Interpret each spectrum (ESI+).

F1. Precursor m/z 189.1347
S, > 25 %: 70.0653 [C4H8N+], 189.1348 [precursor]
M, 5–25 %: 57.0451 [C2H5N2+], 74.0715, 116.0706 [C5H10NO2+ (loss of C2H7N3)], 144.1133 [C6H14N3O+ (loss of CH3NO)]
W, ≤ 5 %: 72.0811 [C4H10N+], 73.0282 [C3H5O2+], 80.0412, 82.8888, 84.0809 [C5H10N+], 136.0204, 145.0694, 172.1090 [C7H14N3O2+ (loss of NH3)], 184.7912
Interpretation: Likely formula C7H16N4O2 ([M+H]+, ion C7H17N4O2+). Class: Carboxylic acids and derivatives. RT = 76 s.
Chance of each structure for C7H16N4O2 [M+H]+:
N(5)-methyl-arginine, CN(CCCC(N)C(=O)O)C(=N)N 0.11
not listed 0.89

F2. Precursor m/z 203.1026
S, > 25 %: 56.0499 [C3H6N+], 102.0551 [C4H8NO2+], 114.0553 [C5H8NO2+ (loss of C3H7NO2)], 203.1029 [precursor]
M, 5–25 %: 68.0495 [C4H6N+], 70.0654 [C4H8N+], 86.0602 [C4H8NO+], 125.0699, 130.0049, 157.0967 [C7H13N2O2+ (loss of CH2O2)]
Interpretation: Composition C8H15N2O4+; not identified further. Class: Carboxylic acids and derivatives. RT = 76 s.
Chance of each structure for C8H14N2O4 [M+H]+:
1-(3-amino-3-carboxypropyl)azetidine-2-carboxylic acid, NC(CCN1CCC1C(=O)O)C(=O)O 0.53
not listed 0.47

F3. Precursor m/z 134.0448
S, > 25 %: 74.0238 [C2H4NO2+ (loss of C2H4O2)], 88.0395 [C3H6NO2+ (loss of CH2O2)], 98.0602
M, 5–25 %: 55.0183 [C3H3O+ (loss of CH5NO3)], 70.0289 [C3H4NO+ (loss of CH2O2 + H2O)], 70.0653, 71.0493, 99.0443, 116.0344 [C4H6NO3+ (loss of H2O)], 116.0707
W, ≤ 5 %: 88.0760, 134.0447 [precursor]
Interpretation: Composition C4H8NO4+; not identified further. Class: Carboxylic acids and derivatives. RT = 79 s

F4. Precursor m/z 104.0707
S, > 25 %: 60.0812 [C3H10N+ (loss of CO2)], 69.0337 [C4H5O+ (loss of H2O + NH3)], 86.0602 [C4H8NO+ (loss of H2O)], 87.0442 [C4H7O2+ (loss of NH3)]
M, 5–25 %: 58.0655, 104.0710 [precursor]
Interpretation: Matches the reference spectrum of gamma-Aminobutyric acid. Formula C4H9NO2, ion [M+H]+, structure NCCCC(=O)O. No standard was run, so an isomer is possible. Belongs to Organic acids and derivatives > Carboxylic acids and derivatives. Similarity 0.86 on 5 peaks. RT = 80 s

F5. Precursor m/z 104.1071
S, > 25 %: 104.1072 [precursor]
M, 5–25 %: 60.0812 [C3H10N+ (loss of C2H4O)], 87.0443
W, ≤ 5 %: 58.0655 [C3H8N+ (loss of C2H6O)], 69.0338, 86.0603
Interpretation: Composition C5H14NO+; not identified further. Class: Organonitrogen compounds. May be an in-source fragment. RT = 82 s

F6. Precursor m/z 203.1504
S, > 25 %: 70.0654 [C4H8N+], 71.0606 [C3H7N2+], 203.1507 [precursor]
M, 5–25 %: 88.0871 [C3H10N3+], 116.0710 [C5H10NO2+ (loss of C3H9N3)], 133.0975 [C5H13N2O2+ (loss of C3H6N2)], 172.1087 [C7H14N3O2+ (loss of CH5N)]
W, ≤ 5 %: 72.0810 [C4H10N+], 115.0872 [C5H11N2O+ (loss of C3H8N2O)], 158.1287 [C7H16N3O+ (loss of CH3NO)], 165.7932
Interpretation: Putatively Symmetric dimethylarginine (C8H18N4O2, [M+H]+): CN=C(NC)NCCCC(N)C(=O)O. Compound class: Organic acids and derivatives > Carboxylic acids and derivatives. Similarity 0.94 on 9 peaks. RT = 83 s

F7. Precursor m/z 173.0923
S, > 25 %: 127.0869 [C6H11N2O+ (loss of CH2O2)], 173.0925 [precursor]
M, 5–25 %: 56.0499 [C3H6N+], 72.0446 [C3H6NO+], 98.9841, 136.9314, 150.0142, 154.9423
W, ≤ 5 %: 90.9037, 131.9292, 146.1712, 149.9398
Interpretation: Composition C7H13N2O3+; not identified further. Class: Carboxylic acids and derivatives. RT = 86 s

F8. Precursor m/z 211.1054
S, > 25 %: 166.0478 [C6H9NNaO3+ (loss of C2H7N)], 193.0953 [C8H14N2NaO2+ (loss of H2O)], 211.1054 [precursor]
M, 5–25 %: 84.9599, 142.0611, 152.0685 [C6H11NNaO2+ (loss of C2H5NO)]
W, ≤ 5 %: 142.0346, 160.0455
Interpretation: Likely formula C8H16N2O3 ([M+Na]+, ion C8H16N2NaO3+). Class: Carboxylic acids and derivatives. RT = 144 s

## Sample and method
Source: Camellia sinensis
MS platform: Thermo Q-Exactive Focus
This injection: factory: Anhui Huangshan Juhuite Tea Co. Ltd; treatment: Keemum an tea; time: 1 years storage; material: dark tea leaves
Study: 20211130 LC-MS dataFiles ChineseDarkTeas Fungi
